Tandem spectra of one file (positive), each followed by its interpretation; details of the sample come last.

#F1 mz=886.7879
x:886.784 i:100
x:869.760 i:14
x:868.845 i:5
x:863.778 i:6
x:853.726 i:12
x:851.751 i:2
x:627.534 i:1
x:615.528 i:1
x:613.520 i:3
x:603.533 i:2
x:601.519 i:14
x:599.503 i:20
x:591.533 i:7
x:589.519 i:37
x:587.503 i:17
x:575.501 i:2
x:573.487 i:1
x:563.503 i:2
triacylglycerol; TG 53:4; C56H100O6; [M+NH4]+. Only the total of carbons and double bonds is known. tR 10.3 min.
Assigned peaks: 563.503 C36H67O4+; 575.501 C37H67O4+; 587.503 C38H67O4+; 589.519 C38H69O4+; 591.533 C38H71O4+; 599.503 C39H67O4+; 601.519 C39H69O4+; 603.533 C39H71O4+; 613.520 C40H69O4+; 851.751 C56H99O5+ (loss of H2O + NH3); 869.760 C56H101O6+ (loss of NH3); 886.784 C56H104NO6+ precursor

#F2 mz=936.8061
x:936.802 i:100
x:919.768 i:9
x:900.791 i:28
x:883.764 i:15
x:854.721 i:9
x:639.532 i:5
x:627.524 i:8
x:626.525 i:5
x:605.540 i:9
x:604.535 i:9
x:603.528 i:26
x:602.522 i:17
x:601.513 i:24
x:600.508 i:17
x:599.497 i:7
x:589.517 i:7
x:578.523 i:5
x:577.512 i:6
Formula only (level 4): ion C60H106NO6+; adduct uncertain. tR 10.3 min.
Assigned peaks: 589.517 C38H69O4+; 600.508 C39H68O4+•; 605.540 C38H71NO4+•; 626.525 C41H70O4+•; 627.524 C40H69NO4+•; 639.532 C42H71O4+; 854.721 C54H96NO6+ (loss of C6H10); 883.764 C56H101NO6+•; 936.802 C60H106NO6+ precursor

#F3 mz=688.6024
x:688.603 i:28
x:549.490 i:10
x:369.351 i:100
Lipid: CE 20:5 (C47H74O2, [M+NH4]+). Double-bond position and branching are not determined. tR 10.3 min.
Assigned peaks: 369.351 C27H45+; 549.490 C38H63NO+•; 688.603 C47H78NO2+ precursor

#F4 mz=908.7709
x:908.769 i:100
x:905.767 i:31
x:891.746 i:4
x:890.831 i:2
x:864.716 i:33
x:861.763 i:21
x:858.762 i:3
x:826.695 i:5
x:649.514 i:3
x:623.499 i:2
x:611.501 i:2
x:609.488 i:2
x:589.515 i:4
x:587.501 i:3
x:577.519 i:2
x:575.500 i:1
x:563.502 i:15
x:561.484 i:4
[M+NH4]+ of TG 55:7, C58H98O6 (rule-based lipid annotation). Only the total of carbons and double bonds is known. tR 10.1 min.
Assigned peaks: 561.484 C36H65O4+; 563.502 C36H67O4+; 575.500 C37H67O4+; 577.519 C37H69O4+; 587.501 C38H67O4+; 609.488 C40H65O4+; 611.501 C40H67O4+; 623.499 C41H67O4+; 826.695 C52H92NO6+ (loss of C6H10); 864.716 C56H96O6+•; 891.746 C58H99O6+ (loss of NH3); 908.769 C58H102NO6+ precursor

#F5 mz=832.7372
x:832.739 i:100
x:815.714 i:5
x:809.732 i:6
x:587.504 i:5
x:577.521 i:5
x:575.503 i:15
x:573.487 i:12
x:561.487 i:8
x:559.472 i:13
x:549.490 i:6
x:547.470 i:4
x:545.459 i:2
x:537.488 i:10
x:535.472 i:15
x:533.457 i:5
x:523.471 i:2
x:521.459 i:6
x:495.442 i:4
triacylglycerol; TG 49:3; C52H94O6; [M+NH4]+. tR 10.0 min.
Assigned peaks: 495.442 C31H59O4+; 521.459 C33H61O4+; 523.471 C33H63O4+; 533.457 C34H61O4+; 535.472 C34H63O4+; 537.488 C34H65O4+; 547.470 C35H63O4+; 549.490 C35H65O4+; 559.472 C36H63O4+; 561.487 C36H65O4+; 573.487 C37H65O4+; 575.503 C37H67O4+; 577.521 C37H69O4+; 587.504 C38H67O4+; 815.714 C52H95O6+ (loss of NH3); 832.739 C52H98NO6+ precursor

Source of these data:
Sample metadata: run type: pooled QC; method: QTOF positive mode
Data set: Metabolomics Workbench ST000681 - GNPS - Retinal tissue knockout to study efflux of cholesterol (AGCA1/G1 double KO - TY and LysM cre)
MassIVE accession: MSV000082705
